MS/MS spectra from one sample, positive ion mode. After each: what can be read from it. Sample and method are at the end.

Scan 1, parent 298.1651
strong (>30%): 263.1277 [C15H19O4+ (loss of H2O + NH3)] 179.0701 [C10H11O3+] 245.1171 [C15H17O3+ (loss of 2 H2O + NH3)]
medium (5-30%): 281.1381 [C15H21O5+ (loss of NH3)] 125.0960 [C8H13O+] 217.1222 [C14H17O2+ (loss of CH7NO3)] 207.0648
weak (<5%): 163.0752 235.1327 111.0440 191.1066 123.0803 83.0856 203.1065 107.0854 153.0910 83.0492 161.0595 135.0802 280.1589 95.0855 252.1720
What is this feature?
Ion C15H24NO5+, likely [M+NH4]+ of C15H20O5; structure open. tR 5.5 min.

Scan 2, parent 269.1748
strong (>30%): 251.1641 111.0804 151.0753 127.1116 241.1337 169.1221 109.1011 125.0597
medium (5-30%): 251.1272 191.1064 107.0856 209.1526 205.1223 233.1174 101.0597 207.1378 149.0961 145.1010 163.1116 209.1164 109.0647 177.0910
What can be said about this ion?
Unassigned. tR 5.5 min.

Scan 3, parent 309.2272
strong (>30%): 117.0910 [C6H13O2+] 291.1324 277.1435
medium (5-30%): 97.0284 [C5H5O2+] 175.1329 [C9H19O3+] 291.1609 245.1540 99.0804 [C6H11O+] 245.1176 217.1221 221.0805 309.2255 [C15H33O6+ (precursor)] 273.1492 81.0700 [C6H9+] 203.1062 263.1269 259.1333 199.1115 231.1374 147.0804 [C10H11O+] 119.0854 [C9H11+] 231.1007
What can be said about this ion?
Ion C15H33O6+, likely [M+H]+ of C15H32O6; structure open. tR 5.5 min.

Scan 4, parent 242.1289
strong (>30%): 145.0885 [C10H11N+•] 224.1181 [C14H14N3+ (loss of H2O)] 182.0965 [C13H12N+ (loss of CH4N2O)]
medium (5-30%): 130.0651 [C9H8N+] 146.0726 [C10H10O+•] 242.1286 [C14H16N3O+ (precursor)] 196.9960 224.9911 225.1119 207.1031
weak (<5%): 210.0216 179.1064 224.2000 109.1014 95.0854 131.0494 119.0854 107.0854 161.0959 81.0700 170.0966 165.0909
Best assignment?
Composition C14H16N3O+; not identified further. tR 5.5 min.

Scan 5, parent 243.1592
strong (>30%): 155.1066 [C9H15O2+ (loss of C4H8O2)] 113.0960 [C7H13O+]
medium (5-30%): 97.0648 [C6H9O+] 123.0804 [C8H11O+] 95.0855 [C7H11+] 149.0961 [C10H13O+ (loss of C3H10O3)] 107.0855 [C8H11+] 121.1011 [C9H13+] 207.1380 [C13H19O2+ (loss of 2 H2O)] 125.0960 [C8H13O+] 189.0909 141.0910 [C8H13O2+] 167.1066 [C10H15O2+ (loss of C3H8O2)] 147.1167 [C11H15+ (loss of C2H8O4)] 137.0961 [C9H13O+] 123.1166 [C9H15+]
weak (<5%): 183.1014 [C10H15O3+ (loss of C3H8O)] 225.1483 [C13H21O3+ (loss of H2O)] 109.0648 [C7H9O+] 85.0284 [C4H5O2+] 93.0699 [C7H9+] 111.0804 [C7H11O+]
Annotation?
Ion C13H23O4+, likely [M+H]+ of C13H22O4; structure open. tR 5.5 min.

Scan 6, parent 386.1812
strong (>30%): 100.1121 128.1069 156.1019 [C8H14NO2+] 259.2015
medium (5-30%): 351.1443 [C18H23O7+ (loss of H2O + NH3)] 305.1389 [C17H21O5+ (loss of CH7NO3)] 369.1530 333.1337 [C18H21O6+ (loss of 2 H2O + NH3)] 323.1498 [C17H23O6+ (loss of CH5NO2)] 333.1708 351.1813 287.1283 [C17H19O4+ (loss of CH9NO4)] 291.1234 [C16H19O5+ (loss of C2H9NO3)] 259.1331 [C16H19O3+] 277.1441 [C16H21O4+] 368.2219
weak (<5%): 273.1125 [C16H17O4+] 337.1276 [C17H21O7+ (loss of CH7NO)] 245.1173 [C15H17O3+] 309.1340 263.1283 305.1750
What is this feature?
Best ion formula, uncertain: C18H28NO8+. tR 5.5 min.

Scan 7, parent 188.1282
strong (>30%): 188.1281 [C9H18NO3+ (precursor)] 114.0913 [C6H12NO+ (loss of C3H6O2)] 174.1124 [C8H16NO3+ (loss of CH2)] 88.1121 [C5H14N+]
medium (5-30%): 156.1019 [C8H14NO2+ (loss of CH4O)] 119.0339 101.0233 [C4H5O3+ (loss of C5H13N)]
weak (<5%): 170.1175 [C9H16NO2+ (loss of H2O)] 125.0963 83.0857
What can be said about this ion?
Ion C9H18NO3+, likely [M+H]+ of C9H17NO3; structure open. tR 5.5 min.
Candidates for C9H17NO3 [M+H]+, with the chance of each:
- methyl 3-(3-methylbutylamino)-3-oxopropanoate, COC(=O)CC(=O)NCCC(C)C (11%)
- none of these (89%)

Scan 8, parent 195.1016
strong (>30%): 107.0855 [C8H11+ (loss of C3H4O3)] 149.0961 [C10H13O+ (loss of CH2O2)] 135.0804 [C9H11O+ (loss of C2H4O2)] 177.0910 [C11H13O2+ (loss of H2O)] 121.1011 [C9H13+ (loss of C2H2O3)] 131.0855 [C10H11+ (loss of CH2O2 + H2O)]
medium (5-30%): 105.0699 [C8H9+ (loss of C3H6O3)] 93.0699 [C7H9+] 91.0542 [C7H7+] 195.1011 [C11H15O3+ (precursor)] 79.0544 [C6H7+] 162.0675 [C10H10O2+•] 121.0648 [C8H9O+ (loss of C3H6O2)] 135.0442 83.0493 107.0492 [C7H7O+ (loss of C4H8O2)] 153.0910 109.0647 [C7H9O+ (loss of C4H6O2)] 167.0703 117.0698 [C9H9+ (loss of C2H6O3)] 95.0491 [C6H7O+] 123.0440
What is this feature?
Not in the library, but it fragments like 7,8-dihydroxy-3,5,7-trimethyl-8H-isochromen-6-one (CC1=CC2=C(C)C(=O)C(C)(O)C(O)C2=CO1) offset by -27.9949 = -CO. So [M+H]+ of C11H14O3. The formula is firmer than the structure. tR 5.5 min.

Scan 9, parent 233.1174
strong (>30%): 233.1180 [C14H17O3+ (precursor)] 177.0545 [C10H9O3+ (loss of C4H8)] 178.0624 [C10H10O3+•] 197.0361
medium (5-30%): 105.0698 [C8H9+] 187.1115 [C13H15O+ (loss of CH2O2)] 215.1057 [C14H15O2+ (loss of H2O)] 191.0696 [C11H11O3+ (loss of C3H6)] 205.1214 [C13H17O2+ (loss of CO)] 145.1012 [C11H13+ (loss of C3H4O3)] 169.0412 159.1169 [C12H15+ (loss of C2H2O3)] 173.0959 [C12H13O+ (loss of C2H4O2)] 91.0541 [C7H7+] 131.0853 [C10H11+] 159.0805 [C11H11O+ (loss of C3H6O2)] 173.1322 107.0855 [C8H11+] 119.0855 [C9H11+] 215.1425 121.0646 [C8H9O+] 187.1479
Identity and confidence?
Composition C14H17O3+; not identified further. tR 5.5 min.

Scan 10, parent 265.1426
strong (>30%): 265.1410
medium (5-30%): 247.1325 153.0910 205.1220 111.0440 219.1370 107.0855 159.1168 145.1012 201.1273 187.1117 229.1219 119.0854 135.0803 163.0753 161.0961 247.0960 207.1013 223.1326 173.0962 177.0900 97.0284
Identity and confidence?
No annotation. tR 5.6 min.

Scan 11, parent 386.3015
strong (>30%): 100.1120 [C6H14N+] 128.1069 [C7H14NO+] 156.1019 [C8H14NO2+] 259.2016 [C13H27N2O3+]
weak (<5%): 255.2067 351.1432
What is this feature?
Ion C20H40N3O4+, likely [M+H]+ of C20H39N3O4; structure open. tR 5.6 min.

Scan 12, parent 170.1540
strong (>30%): 97.1012 [C7H13+ (loss of C3H7NO)] 125.0960 [C8H13O+ (loss of C2H7N)] 107.0855 [C8H11+ (loss of C2H9NO)] 152.1433 [C10H18N+ (loss of H2O)] 83.0856 [C6H11+ (loss of C4H9NO)] 124.1121 [C8H14N+ (loss of C2H6O)] 135.0803 79.0544 [C6H7+ (loss of C4H13NO)] 170.1537 [C10H20NO+ (precursor)]
medium (5-30%): 142.1226 [C8H16NO+ (loss of C2H4)] 93.0699 [C7H9+ (loss of C3H11NO)] 109.1012 [C8H13+ (loss of C2H7NO)] 153.0909 81.0700 [C6H9+ (loss of C4H11NO)] 100.1121 [C6H14N+ (loss of C4H6O)] 86.0601 [C4H8NO+ (loss of C6H12)] 100.0756 [C5H10NO+ (loss of C5H10)] 152.1068 110.0964 [C7H12N+ (loss of C3H8O)] 82.0652 [C5H8N+ (loss of C5H12O)] 111.0804 [C7H11O+ (loss of C3H9N)]
weak (<5%): 117.0697
Best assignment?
Composition C10H20NO+; not identified further. tR 5.6 min.

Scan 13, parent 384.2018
strong (>30%): 349.1640 [C19H25O6+ (loss of H2O + NH3)] 349.1266 331.1530 [C19H23O5+ (loss of 2 H2O + NH3)] 303.1581 [C18H23O4+ (loss of CH7NO3)] 367.1363 367.1747 [C19H27O7+ (loss of NH3)] 303.1216 321.1320 285.1476 [C18H21O3+ (loss of CH9NO4)] 331.1162 321.1685 384.2044 [C19H30NO7+ (precursor)]
medium (5-30%): 313.1425 [C19H21O4+ (loss of H9NO3)] 257.1527 [C17H21O2+] 275.1270 [C16H19O4+] 257.1163 [C16H17O3+] 289.1425 [C17H21O4+ (loss of C2H9NO3)] 289.1061 [C16H17O5+ (loss of C3H13NO2)] 285.1116 [C17H17O4+ (loss of C2H13NO3)] 243.1379 [C16H19O2+] 203.1063 [C13H15O2+] 215.1065
What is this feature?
Ion C19H30NO7+, likely [M+NH4]+ of C19H26O7; structure open. tR 5.6 min.

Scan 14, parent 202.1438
strong (>30%): 170.1174 [C9H16NO2+ (loss of CH4O)] 125.0960 [C8H13O+ (loss of C2H7NO2)] 97.1011 [C7H13+] 107.0854 [C8H11+ (loss of C2H9NO3)]
medium (5-30%): 135.0803 [C9H11O+ (loss of CH9NO2)] 153.0909 [C9H13O2+ (loss of CH7NO)] 142.1225 [C8H16NO+ (loss of C2H4O2)] 83.0856 [C6H11+] 124.1120 [C8H14N+ (loss of C2H6O3)] 152.1068 [C9H14NO+ (loss of CH6O2)] 79.0543 [C6H7+]
weak (<5%): 93.0698 [C7H9+] 171.1013 81.0700 157.1221 109.1011
What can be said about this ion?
Composition C10H20NO3+; not identified further. tR 5.6 min.

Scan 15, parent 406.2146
strong (>30%): 406.2145 [C23H33ClNO3+ (precursor)] 388.2041 [C23H31ClNO2+ (loss of H2O)]
medium (5-30%): 119.0855 [C9H11+] 91.0542 [C7H7+] 216.1384 [C14H18NO+] 113.0152 [C6H6Cl+] 136.1120 [C9H14N+] 188.1432 [C13H18N+]
weak (<5%): 93.0699 [C7H9+] 127.0308 [C7H8Cl+] 306.1255 [C17H21ClNO2+] 234.1490 [C14H20NO2+] 95.0855 [C7H11+] 155.0619 79.0544 232.1331 152.0704 280.1097 352.2263 126.0549
Which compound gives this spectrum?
Ion C23H33ClNO3+, likely [M+H]+ of C23H32ClNO3; structure open. tR 5.6 min.
Candidates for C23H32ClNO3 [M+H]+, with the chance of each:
- halichlorine, CC1C=CC(O)C=C(Cl)CCOC(=O)C2=CCC3CCCC4(CCCC14)N3C2 (19%)
- none of these (81%)

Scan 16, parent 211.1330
strong (>30%): 169.1222 [C10H17O2+ (loss of C2H2O)] 85.0285 [C4H5O2+] 211.1327 [C12H19O3+ (precursor)]
medium (5-30%): 153.0909 [C9H13O2+ (loss of C3H6O)] 125.0960 [C8H13O+ (loss of C4H6O2)] 107.0854 [C8H11+] 109.1011 [C8H13+] 111.0804 [C7H11O+] 83.0856 [C6H11+] 95.0491 [C6H7O+]
weak (<5%): 151.0753 [C9H11O2+ (loss of C3H8O)] 193.1219 [C12H17O2+ (loss of H2O)] 151.1117 93.0699 135.0802 105.0698 109.0647 83.0493 127.1116 165.0909 133.1011 179.0701
What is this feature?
Composition C12H19O3+; not identified further. tR 5.6 min.

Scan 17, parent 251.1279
strong (>30%): 251.1276 [C14H19O4+ (precursor)] 195.0650 [C10H11O4+ (loss of C4H8)]
medium (5-30%): 233.1171 [C14H17O3+ (loss of H2O)] 177.0545 [C10H9O3+ (loss of C4H10O)] 149.0596 [C9H9O2+] 145.1010 [C11H13+] 173.0960 [C12H13O+ (loss of C2H6O3)] 191.1065 [C12H15O2+ (loss of C2H4O2)] 153.0545 [C8H9O3+ (loss of C6H10O)] 164.0704 187.1115 [C13H15O+ (loss of CH2O2 + H2O)] 205.1221 [C13H17O2+ (loss of CH2O2)] 121.0647 [C8H9O+] 215.1067 [C14H15O2+ (loss of 2 H2O)]
weak (<5%): 165.0545 [C9H9O3+ (loss of C5H10O)] 167.0702 [C9H11O3+ (loss of C5H8O)] 99.0076 [C4H3O3+] 159.1167 [C12H15+ (loss of C2H4O4)] 119.0854 [C9H11+] 93.0698 [C7H9+] 163.1116 [C11H15O+ (loss of C3H4O3)] 97.0648 [C6H9O+]
Best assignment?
Ion C14H19O4+, likely [M+H]+ of C14H18O4; structure open. tR 5.6 min.

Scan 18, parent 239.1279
strong (>30%): 239.1274 [C13H19O4+ (precursor)] 181.0857 [C10H13O3+ (loss of C3H6O)] 179.1064 [C11H15O2+ (loss of C2H4O2)] 221.1171 [C13H17O3+ (loss of H2O)] 82.0414 83.0856 [C6H11+] 107.0855 [C8H11+] 111.0804 [C7H11O+]
medium (5-30%): 153.0909 [C9H13O2+ (loss of C4H6O2)] 161.0961 [C11H13O+ (loss of C2H6O3)] 197.1170 [C11H17O3+ (loss of C2H2O)] 125.0960 [C8H13O+] 193.1221 [C12H17O2+ (loss of CH2O2)] 99.0440 [C5H7O2+] 133.1010 [C10H13+] 109.1011 [C8H13+] 137.0960 [C9H13O+] 95.0491 [C6H7O+] 208.9456 109.0647 [C7H9O+] 125.0597 [C7H9O2+] 151.1116 [C10H15O+ (loss of C3H4O3)]
What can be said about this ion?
Composition C13H19O4+; not identified further. tR 5.6 min.

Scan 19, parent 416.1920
strong (>30%): 381.1534 [C19H25O8+ (loss of H2O + NH3)] 363.1426 335.1481 [C18H23O6+ (loss of CH7NO3)] 353.1588 [C18H25O7+ (loss of CH5NO2)] 363.1806 321.1323 [C17H21O6+ (loss of C2H9NO3)] 303.1220 [C17H19O5+] 399.1650 [C19H27O9+ (loss of NH3)] 367.1383 [C18H23O8+ (loss of CH7NO)] 155.0702 [C8H11O3+] 317.1376 [C18H21O5+ (loss of CH9NO4)] 109.0647 [C7H9O+]
medium (5-30%): 349.1274 [C18H21O7+ (loss of CH9NO2)] 339.1436 [C17H23O7+ (loss of C2H7NO2)] 275.1270 [C16H19O4+] 289.1429 [C17H21O4+] 245.0982 293.1378 [C16H21O5+] 345.1317 167.0704 [C9H11O3+] 345.1695 107.0855 [C8H11+]
Annotation?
Ion C19H30NO9+, likely [M+NH4]+ of C19H26O9; structure open. tR 5.6 min.

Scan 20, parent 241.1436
strong (>30%): 107.0855 [C8H11+] 125.0960 [C8H13O+] 163.1117 [C11H15O+ (loss of C2H6O3)] 205.1222 [C13H17O2+ (loss of 2 H2O)] 223.1328 [C13H19O3+ (loss of H2O)] 181.1221 [C11H17O2+ (loss of C2H4O2)] 119.0855 [C9H11+] 159.1168 [C12H15+ (loss of CH6O4)] 241.1432 [C13H21O4+ (precursor)] 123.0803 [C8H11O+] 177.1273 [C12H17O+ (loss of CH2O2 + H2O)] 165.0909 [C10H13O2+ (loss of C3H8O2)] 121.1011 [C9H13+]
medium (5-30%): 145.1011 [C11H13+ (loss of C2H8O4)] 147.0803 [C10H11O+ (loss of C3H10O3)] 137.0960 [C9H13O+] 95.0855 [C7H11+] 135.1167 [C10H15+] 99.0440 [C5H7O2+] 109.1012 [C8H13+] 195.1376 [C12H19O2+ (loss of CH2O2)] 93.0698 [C7H9+]
Annotation?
Ion C13H21O4+, likely [M+H]+ of C13H20O4; structure open. tR 5.6 min.

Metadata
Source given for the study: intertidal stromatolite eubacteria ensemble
Instrument: Q Exactive
Preparation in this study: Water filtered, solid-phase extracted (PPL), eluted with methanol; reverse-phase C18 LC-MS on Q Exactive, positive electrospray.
Site: S9
Setting: marine water
Method: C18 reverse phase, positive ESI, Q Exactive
Material: pool water (dissolved organic matter)
Extract: methanol (100%)
Project: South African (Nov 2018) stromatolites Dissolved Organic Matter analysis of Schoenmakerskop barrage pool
